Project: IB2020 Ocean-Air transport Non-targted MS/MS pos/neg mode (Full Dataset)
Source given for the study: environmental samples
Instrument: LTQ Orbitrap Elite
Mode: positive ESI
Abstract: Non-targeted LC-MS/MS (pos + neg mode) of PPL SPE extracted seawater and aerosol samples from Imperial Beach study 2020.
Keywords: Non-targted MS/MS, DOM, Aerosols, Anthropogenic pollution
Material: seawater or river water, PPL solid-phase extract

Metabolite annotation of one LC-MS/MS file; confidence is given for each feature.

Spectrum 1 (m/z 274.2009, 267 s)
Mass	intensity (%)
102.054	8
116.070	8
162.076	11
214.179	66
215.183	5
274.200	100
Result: Composition C14H28NO4+; not identified further. Likely class: Carboxylic acids and derivatives.
Peak assignments: 102.054 = C4H8NO2+; 116.070 = C5H10NO2+; 162.076 = C6H12NO4+; 214.179 = C12H24NO2+ (loss of C2H4O2); 274.200 = C14H28NO4+ precursor

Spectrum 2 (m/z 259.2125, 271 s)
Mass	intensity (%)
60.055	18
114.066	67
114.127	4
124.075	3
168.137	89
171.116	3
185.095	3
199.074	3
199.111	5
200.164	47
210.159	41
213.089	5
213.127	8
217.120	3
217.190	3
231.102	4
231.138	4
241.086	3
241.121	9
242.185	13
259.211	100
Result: Likely formula C12H26N4O2 ([M+H]+, ion C12H27N4O2+). Likely class: Carboxylic acids and derivatives.
Peak assignments: 114.066 = C4H8N3O+; 114.127 = C7H16N+; 168.137 = C10H18NO+ (loss of C2H9N3O); 200.164 = C11H22NO2+ (loss of CH5N3); 210.159 = C11H20N3O+ (loss of CH7NO); 242.185 = C12H24N3O2+ (loss of NH3); 259.211 = C12H27N4O2+ precursor

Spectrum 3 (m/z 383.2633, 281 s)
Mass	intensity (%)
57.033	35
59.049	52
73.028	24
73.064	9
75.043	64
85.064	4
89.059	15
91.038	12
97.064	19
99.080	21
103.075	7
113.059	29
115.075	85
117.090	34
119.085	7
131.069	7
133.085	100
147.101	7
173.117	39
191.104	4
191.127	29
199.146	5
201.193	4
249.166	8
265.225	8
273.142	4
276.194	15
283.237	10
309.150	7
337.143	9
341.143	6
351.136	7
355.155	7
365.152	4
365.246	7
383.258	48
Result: Likely formula C18H38O8 ([M+H]+, ion C18H39O8+). Likely class: Organooxygen compounds.
Peak assignments: 57.033 = C3H5O+; 59.049 = C3H7O+; 73.028 = C3H5O2+; 73.064 = C4H9O+; 75.043 = C3H7O2+; 85.064 = C5H9O+; 89.059 = C4H9O2+; 91.038 = C3H7O3+; 97.064 = C6H9O+; 99.080 = C6H11O+; 103.075 = C5H11O2+; 113.059 = C6H9O2+; 115.075 = C6H11O2+; 117.090 = C6H13O2+; 119.085 = C9H11+; 131.069 = C6H11O3+; 133.085 = C6H13O3+; 147.101 = C7H15O3+; 173.117 = C9H17O3+; 191.127 = C9H19O4+; 383.258 = C18H39O8+ precursor

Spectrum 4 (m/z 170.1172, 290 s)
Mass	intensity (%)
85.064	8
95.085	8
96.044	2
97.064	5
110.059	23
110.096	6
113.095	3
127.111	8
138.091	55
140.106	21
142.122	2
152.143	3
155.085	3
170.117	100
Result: Composition C9H16NO2+; not identified further.
Peak assignments: 85.064 = C5H9O+ (loss of C4H7NO); 95.085 = C7H11+ (loss of C2H5NO2); 97.064 = C6H9O+ (loss of C3H7NO); 110.059 = C6H8NO+ (loss of C3H8O); 110.096 = C7H12N+ (loss of C2H4O2); 113.095 = C7H13O+ (loss of C2H3NO); 127.111 = C8H15O+ (loss of HNCO); 138.091 = C8H12NO+ (loss of CH4O); 140.106 = C8H14NO+ (loss of CH2O); 142.122 = C8H16NO+ (loss of CO); 170.117 = C9H16NO2+ precursor

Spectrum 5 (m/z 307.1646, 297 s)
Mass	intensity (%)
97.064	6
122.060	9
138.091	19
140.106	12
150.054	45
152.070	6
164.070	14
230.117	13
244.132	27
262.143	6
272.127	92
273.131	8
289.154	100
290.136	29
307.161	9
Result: Composition C16H23N2O4+; not identified further.
Peak assignments: 97.064 = C6H9O+; 122.060 = C7H8NO+; 138.091 = C8H12NO+; 140.106 = C8H14NO+; 150.054 = C8H8NO2+; 152.070 = C8H10NO2+; 164.070 = C9H10NO2+; 230.117 = C14H16NO2+ (loss of C2H7NO2); 244.132 = C15H18NO2+ (loss of CH5NO2); 262.143 = C15H20NO3+ (loss of CH3NO); 272.127 = C16H18NO3+ (loss of H2O + NH3); 289.154 = C16H21N2O3+ (loss of H2O); 307.161 = C16H23N2O4+ precursor

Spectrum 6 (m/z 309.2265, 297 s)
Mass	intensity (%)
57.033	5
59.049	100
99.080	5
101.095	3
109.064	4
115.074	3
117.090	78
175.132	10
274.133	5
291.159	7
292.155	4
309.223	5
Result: Composition C15H33O6+; not identified further. Likely class: Organooxygen compounds.
Peak assignments: 57.033 = C3H5O+; 59.049 = C3H7O+; 99.080 = C6H11O+; 109.064 = C7H9O+; 117.090 = C6H13O2+; 175.132 = C9H19O3+; 309.223 = C15H33O6+ precursor

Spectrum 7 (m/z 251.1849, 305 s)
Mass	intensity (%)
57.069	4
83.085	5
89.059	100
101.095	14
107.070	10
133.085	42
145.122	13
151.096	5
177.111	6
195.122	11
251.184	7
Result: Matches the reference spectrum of Tetraethyleneglycol monobutyl ether. Formula C12H26O5, ion [M+H]+, structure CCCCOCCOCCOCCOCCO.
Peak assignments: 57.069 = C4H9+; 83.085 = C6H11+; 89.059 = C4H9O2+; 101.095 = C6H13O+; 107.070 = C4H11O3+; 133.085 = C6H13O3+; 145.122 = C8H17O2+; 151.096 = C6H15O4+; 177.111 = C8H17O4+ (loss of C4H10O); 195.122 = C8H19O5+ (loss of C4H8); 251.184 = C12H27O5+ precursor

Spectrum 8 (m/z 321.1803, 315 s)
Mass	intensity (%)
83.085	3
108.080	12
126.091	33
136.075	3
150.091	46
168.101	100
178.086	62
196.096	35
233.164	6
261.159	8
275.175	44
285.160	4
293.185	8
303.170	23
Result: Likely formula C17H24N2O4 ([M+H]+, ion C17H25N2O4+).
Peak assignments: 108.080 = C7H10N+; 126.091 = C7H12NO+; 150.091 = C9H12NO+; 168.101 = C9H14NO2+; 178.086 = C10H12NO2+; 196.096 = C10H14NO3+; 233.164 = C14H21N2O+ (loss of C3H4O3); 261.159 = C15H21N2O2+ (loss of C2H4O2); 275.175 = C16H23N2O2+ (loss of CH2O2); 293.185 = C16H25N2O3+ (loss of CO); 303.170 = C17H23N2O3+ (loss of H2O)

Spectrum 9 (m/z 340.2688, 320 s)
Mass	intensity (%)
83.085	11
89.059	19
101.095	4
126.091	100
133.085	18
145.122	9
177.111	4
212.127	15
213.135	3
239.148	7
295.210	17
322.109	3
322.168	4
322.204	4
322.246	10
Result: Composition C16H38NO6+; not identified further. Likely class: Organooxygen compounds.
Peak assignments: 83.085 = C6H11+; 89.059 = C4H9O2+; 101.095 = C6H13O+; 133.085 = C6H13O3+; 145.122 = C8H17O2+; 177.111 = C8H17O4+; 239.148 = C10H23O6+; 295.210 = C14H31O6+ (loss of C2H7N)

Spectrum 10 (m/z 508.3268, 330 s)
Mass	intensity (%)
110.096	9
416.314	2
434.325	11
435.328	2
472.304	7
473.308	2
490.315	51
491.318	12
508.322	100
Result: Composition C28H46NO7+; not identified further.
Peak assignments: 110.096 = C7H12N+; 434.325 = C26H44NO4+ (loss of C2H2O3); 472.304 = C28H42NO5+ (loss of 2 H2O); 490.315 = C28H44NO6+ (loss of H2O); 508.322 = C28H46NO7+ precursor

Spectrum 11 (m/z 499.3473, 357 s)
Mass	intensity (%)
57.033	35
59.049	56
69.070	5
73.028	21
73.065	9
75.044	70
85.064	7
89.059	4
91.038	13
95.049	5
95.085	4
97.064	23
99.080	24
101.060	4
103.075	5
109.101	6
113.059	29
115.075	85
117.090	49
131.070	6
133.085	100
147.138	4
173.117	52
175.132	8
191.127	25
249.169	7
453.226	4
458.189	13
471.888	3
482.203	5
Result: Likely formula C24H50O10 ([M+H]+, ion C24H51O10+).
Peak assignments: 57.033 = C3H5O+; 59.049 = C3H7O+; 69.070 = C5H9+; 73.028 = C3H5O2+; 73.065 = C4H9O+; 75.044 = C3H7O2+; 85.064 = C5H9O+; 89.059 = C4H9O2+; 91.038 = C3H7O3+; 95.049 = C6H7O+; 95.085 = C7H11+; 97.064 = C6H9O+; 99.080 = C6H11O+; 103.075 = C5H11O2+; 109.101 = C8H13+; 113.059 = C6H9O2+; 115.075 = C6H11O2+; 117.090 = C6H13O2+; 131.070 = C6H11O3+; 133.085 = C6H13O3+; 173.117 = C9H17O3+; 175.132 = C9H19O3+; 191.127 = C9H19O4+; 249.169 = C12H25O5+

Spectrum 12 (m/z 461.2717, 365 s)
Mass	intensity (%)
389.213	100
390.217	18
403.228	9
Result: Likely formula C21H42O9 ([M+Na]+, ion C21H42NaO9+). Another ion of the same compound would help confirm this.
Peak assignments: 389.213 = C17H34NaO8+ (loss of C4H8O); 403.228 = C18H36NaO8+ (loss of C3H6O)

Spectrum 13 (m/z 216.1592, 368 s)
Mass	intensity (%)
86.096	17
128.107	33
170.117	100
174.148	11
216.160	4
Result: Ethyl 3-(N-butylacetamido)propionate, CCCCN(CCC(=O)OCC)C(C)=O; C11H21NO3, [M+H]+. No standard was run. Likely class: Carboxylic acids and derivatives.
Possible structures for C11H21NO3 [M+H]+ (probability): 0.95 Ethyl 3-(N-butylacetamido)propionate, CCCCN(CCC(=O)OCC)C(C)=O; 0.05 not listed
Peak assignments: 86.096 = C5H12N+; 128.107 = C7H14NO+ (loss of C4H8O2); 170.117 = C9H16NO2+ (loss of C2H6O); 174.148 = C9H20NO2+ (loss of C2H2O); 216.160 = C11H22NO3+ precursor

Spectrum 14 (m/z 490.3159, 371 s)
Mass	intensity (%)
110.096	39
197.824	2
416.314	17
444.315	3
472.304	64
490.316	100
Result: Composition C28H44NO6+; not identified further.
Possible structures for C28H43NO6 [M+H]+ (probability): 0.18 Borrelidin, CC1CC(C)CC(C)C(O)C(C#N)=CC=CCC(C2CCCC2C(=O)O)OC(=O)CC(O)C(C)C1; 0.82 not listed
Peak assignments: 110.096 = C7H12N+; 416.314 = C26H42NO3+ (loss of C2H2O3); 472.304 = C28H42NO5+ (loss of H2O); 490.316 = C28H44NO6+ precursor

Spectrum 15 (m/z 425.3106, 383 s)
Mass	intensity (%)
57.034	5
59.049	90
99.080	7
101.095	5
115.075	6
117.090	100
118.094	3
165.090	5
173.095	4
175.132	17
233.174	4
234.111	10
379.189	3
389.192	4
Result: Formula C21H44O8, ion [M+H]+. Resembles PPG (7) (CC(O)COC(C)COC(C)COC(C)COC(C)COC(C)COC(C)CO) but not peak for peak; possibly an isomer. Compound class: Organic oxygen compounds / Organooxygen compounds.
Peak assignments: 57.034 = C3H5O+; 59.049 = C3H7O+; 99.080 = C6H11O+; 101.095 = C6H13O+; 117.090 = C6H13O2+; 175.132 = C9H19O3+; 233.174 = C12H25O4+

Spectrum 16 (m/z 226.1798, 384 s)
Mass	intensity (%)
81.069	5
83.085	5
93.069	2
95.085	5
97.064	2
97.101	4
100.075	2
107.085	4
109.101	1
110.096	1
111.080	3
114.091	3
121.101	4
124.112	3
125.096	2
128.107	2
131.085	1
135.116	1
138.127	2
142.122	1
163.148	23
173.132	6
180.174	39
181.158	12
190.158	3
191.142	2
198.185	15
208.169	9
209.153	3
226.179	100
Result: Composition C13H24NO2+; not identified further.
Peak assignments: 81.069 = C6H9+; 83.085 = C6H11+; 93.069 = C7H9+; 95.085 = C7H11+; 97.064 = C6H9O+; 97.101 = C7H13+; 100.075 = C5H10NO+; 107.085 = C8H11+; 111.080 = C7H11O+; 114.091 = C6H12NO+; 121.101 = C9H13+; 124.112 = C8H14N+; 125.096 = C8H13O+; 128.107 = C7H14NO+ (loss of C6H10O); 138.127 = C9H16N+ (loss of C4H8O2); 163.148 = C12H19+ (loss of CH5NO2); 173.132 = C13H17+ (loss of 2 H2O + NH3); 180.174 = C12H22N+ (loss of CH2O2); 181.158 = C12H21O+ (loss of CH3NO); 190.158 = C13H20N+ (loss of 2 H2O); 191.142 = C13H19O+ (loss of H2O + NH3); 198.185 = C12H24NO+ (loss of CO); 208.169 = C13H22NO+ (loss of H2O); 209.153 = C13H21O2+ (loss of NH3); 226.179 = C13H24NO2+ precursor

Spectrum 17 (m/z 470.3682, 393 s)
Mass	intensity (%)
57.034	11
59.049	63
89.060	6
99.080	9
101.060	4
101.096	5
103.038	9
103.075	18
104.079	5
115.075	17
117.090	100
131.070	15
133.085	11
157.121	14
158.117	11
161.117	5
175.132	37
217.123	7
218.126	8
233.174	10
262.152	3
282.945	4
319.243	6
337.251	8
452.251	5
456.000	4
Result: Likely formula C23H48O8 ([M+NH4]+, ion C23H52NO8+). Likely class: Organooxygen compounds.
Possible structures for C23H48O8 [M+NH4]+ (probability): 0.18 CCOCC(C)OCC(C)OCC(C)OCC(C)OCC(C)OCC(C)OCC(C)O; 0.18 CCOC(C)COC(C)COC(C)COC(C)COC(C)COC(C)COC(C)CO; 0.64 not listed
Peak assignments: 57.034 = C3H5O+; 59.049 = C3H7O+; 89.060 = C4H9O2+; 99.080 = C6H11O+; 101.060 = C5H9O2+; 101.096 = C6H13O+; 103.038 = C4H7O3+; 103.075 = C5H11O2+; 115.075 = C6H11O2+; 117.090 = C6H13O2+; 131.070 = C6H11O3+; 133.085 = C6H13O3+; 157.121 = C9H17O2+; 158.117 = C8H16NO2+; 161.117 = C8H17O3+; 175.132 = C9H19O3+; 233.174 = C12H25O4+

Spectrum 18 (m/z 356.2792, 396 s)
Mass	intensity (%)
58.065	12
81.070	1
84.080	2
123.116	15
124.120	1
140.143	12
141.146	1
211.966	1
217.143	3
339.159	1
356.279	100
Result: Composition C20H38NO4+; not identified further. Likely class: Fatty Acyls.
Peak assignments: 58.065 = C3H8N+; 81.070 = C6H9+; 84.080 = C5H10N+; 123.116 = C9H15+; 140.143 = C9H18N+; 217.143 = C11H21O4+; 356.279 = C20H38NO4+ precursor
